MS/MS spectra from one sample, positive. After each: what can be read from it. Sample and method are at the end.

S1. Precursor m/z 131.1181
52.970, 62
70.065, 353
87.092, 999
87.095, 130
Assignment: Likely formula C6H14N2O ([M+H]+, ion C6H15N2O+). (p = 0.92). It comes off at 15.3 min.
Possible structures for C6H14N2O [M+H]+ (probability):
- 1-Piperazineethanol, OCCN1CCNCC1 0.07
- 2,3,4-trimethyloxadiazinane, CC1CCON(C)N1C 0.04
- something else 0.89
Peak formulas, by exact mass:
- m/z 87.092 C4H11N2+ loss of C2H4O
- m/z 70.065 C4H8N+ loss of C2H7NO

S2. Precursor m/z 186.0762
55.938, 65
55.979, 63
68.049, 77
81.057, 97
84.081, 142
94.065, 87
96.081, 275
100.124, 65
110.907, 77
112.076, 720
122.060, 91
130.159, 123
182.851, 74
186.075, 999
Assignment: Likely formula C8H11NO4 ([M+H]+, ion C8H12NO4+). (p = 0.91). It comes off at 3.8 min.
Peak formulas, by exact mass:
- m/z 186.075 C8H12NO4+ precursor
- m/z 122.060 C7H8NO+ loss of CH2O2 + H2O
- m/z 112.076 C6H10NO+ loss of C2H2O3
- m/z 96.081 C6H10N+ loss of C2H2O4
- m/z 94.065 C6H8N+ loss of C2H4O4
- m/z 84.081 C5H10N+ loss of C3H2O4
- m/z 68.049 C4H6N+ loss of C4H6O4

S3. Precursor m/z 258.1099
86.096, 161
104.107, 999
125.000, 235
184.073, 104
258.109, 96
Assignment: Glycero-3-phosphocholine, C8H20NO6P, [M+H]+, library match (level 2). SMILES C[N+](C)(C)CCOP(=O)([O-])OCC(O)CO Isomers are not excluded. Belongs to Lipids and lipid-like molecules > Glycerophospholipids. It comes off at 6.6 min.
Peak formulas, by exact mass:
- m/z 258.109 C8H21NO6P+ precursor
- m/z 184.073 C5H15NO4P+ loss of C3H6O2
- m/z 125.000 C2H6O4P+ loss of C6H15NO2
- m/z 104.107 C5H14NO+ loss of C3H7O5P
- m/z 86.096 C5H12N+ loss of C3H9O6P

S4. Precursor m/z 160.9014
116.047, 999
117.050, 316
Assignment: No confident match or formula. It comes off at 2.4 min.

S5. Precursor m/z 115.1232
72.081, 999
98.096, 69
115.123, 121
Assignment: Composition C6H15N2+; not identified further. (p = 1.00). It comes off at 15.7 min.
Peak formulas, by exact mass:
- m/z 115.123 C6H15N2+ precursor
- m/z 98.096 C6H12N+ loss of NH3
- m/z 72.081 C4H10N+ loss of C2H5N

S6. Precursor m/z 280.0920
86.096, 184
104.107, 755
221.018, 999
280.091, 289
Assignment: Best structure, with high confidence: Glycero-3-phosphocholine, C[N+](C)(C)CCOP(=O)([O-])OCC(O)CO (C8H20NO6P, [M+Na]+). Likely class: Glycerophospholipids. (p = 0.98). It comes off at 6.4 min.
Possible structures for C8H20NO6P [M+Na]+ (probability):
- Glycero-3-phosphocholine, C[N+](C)(C)CCOP(=O)([O-])OCC(O)CO 0.98
- something else 0.02
Peak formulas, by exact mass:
- m/z 280.091 C8H20NNaO6P+ precursor
- m/z 221.018 C5H11NaO6P+ from *CCOP(=O)([O-])OCC(O)CO
- m/z 104.107 C5H14NO+ choline
- m/z 86.096 C5H12N+ loss of C3H8NaO6P

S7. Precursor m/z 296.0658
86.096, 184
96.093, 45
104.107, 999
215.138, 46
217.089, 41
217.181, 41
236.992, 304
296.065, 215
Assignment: Best structure, with high confidence: Glycero-3-phosphocholine, C[N+](C)(C)CCOP(=O)([O-])OCC(O)CO (C8H20NO6P, [M+K]+). Likely class: Glycerophospholipids. (p = 0.94). It comes off at 6.3 min.
Possible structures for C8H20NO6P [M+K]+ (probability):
- Glycero-3-phosphocholine, C[N+](C)(C)CCOP(=O)([O-])OCC(O)CO 0.94
- something else 0.06
Peak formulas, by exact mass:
- m/z 296.065 C8H20KNO6P+ precursor
- m/z 236.992 C5H11KO6P+ from *CCOP(=O)([O-])OCC(O)CO
- m/z 104.107 C5H14NO+ choline
- m/z 86.096 C5H12N+

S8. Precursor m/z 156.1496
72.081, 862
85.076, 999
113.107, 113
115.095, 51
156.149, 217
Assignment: Likely formula C8H17N3 ([M+H]+, ion C8H18N3+). (p = 0.93). It comes off at 7.1 min.
Peak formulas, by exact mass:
- m/z 156.149 C8H18N3+ precursor
- m/z 113.107 C6H13N2+ loss of C2H5N
- m/z 85.076 C4H9N2+ loss of C4H9N
- m/z 72.081 C4H10N+ loss of C4H8N2

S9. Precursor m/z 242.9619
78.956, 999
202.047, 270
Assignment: Not annotated. It comes off at 5.9 min.

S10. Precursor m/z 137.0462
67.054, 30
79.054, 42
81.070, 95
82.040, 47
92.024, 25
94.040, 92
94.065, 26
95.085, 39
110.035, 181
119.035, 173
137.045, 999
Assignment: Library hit: Hypoxanthine; C5H4N4O; [M+H]+; O=c1[nH]cnc2[nH]cnc12. A positional isomer or stereoisomer could give the same spectrum. Class: Imidazopyrimidines. It comes off at 3.0 min.
Peak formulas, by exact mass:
- m/z 137.045 C5H5N4O+ precursor
- m/z 119.035 C5H3N4+ loss of H2O
- m/z 110.035 C4H4N3O+ loss of HCN
- m/z 94.040 C4H4N3+ loss of HNCO
- m/z 92.024 C4H2N3+ loss of CH3NO
- m/z 82.040 C3H4N3+ loss of C2HNO

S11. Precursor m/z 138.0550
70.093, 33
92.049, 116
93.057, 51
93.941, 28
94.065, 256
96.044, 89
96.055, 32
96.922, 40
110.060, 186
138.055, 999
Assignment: Composition C7H8NO2+; not identified further. Likely class: Pyridines and derivatives. (p = 1.00). It comes off at 3.5 min.
Peak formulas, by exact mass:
- m/z 138.055 C7H8NO2+ precursor
- m/z 110.060 C6H8NO+ loss of CO
- m/z 96.044 C5H6NO+ loss of C2H2O
- m/z 94.065 C6H8N+ loss of CO2
- m/z 93.057 C6H7N+•
- m/z 92.049 C6H6N+ loss of CH2O2

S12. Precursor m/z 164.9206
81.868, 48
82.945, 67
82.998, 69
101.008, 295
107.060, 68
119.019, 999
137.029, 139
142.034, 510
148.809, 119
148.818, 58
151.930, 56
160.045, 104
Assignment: Not annotated. It comes off at 7.4 min.

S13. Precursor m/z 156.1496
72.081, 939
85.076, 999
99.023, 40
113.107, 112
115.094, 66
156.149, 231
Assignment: Likely formula C8H17N3 ([M+H]+, ion C8H18N3+). (p = 0.93). It comes off at 7.5 min.
Peak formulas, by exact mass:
- m/z 156.149 C8H18N3+ precursor
- m/z 113.107 C6H13N2+ loss of C2H5N
- m/z 85.076 C4H9N2+ loss of C4H9N
- m/z 72.081 C4H10N+ loss of C4H8N2

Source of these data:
Instrument: Thermo Fusion
Sample metadata: material: metabolite standards; method: positive ion mode; run type: standard
Data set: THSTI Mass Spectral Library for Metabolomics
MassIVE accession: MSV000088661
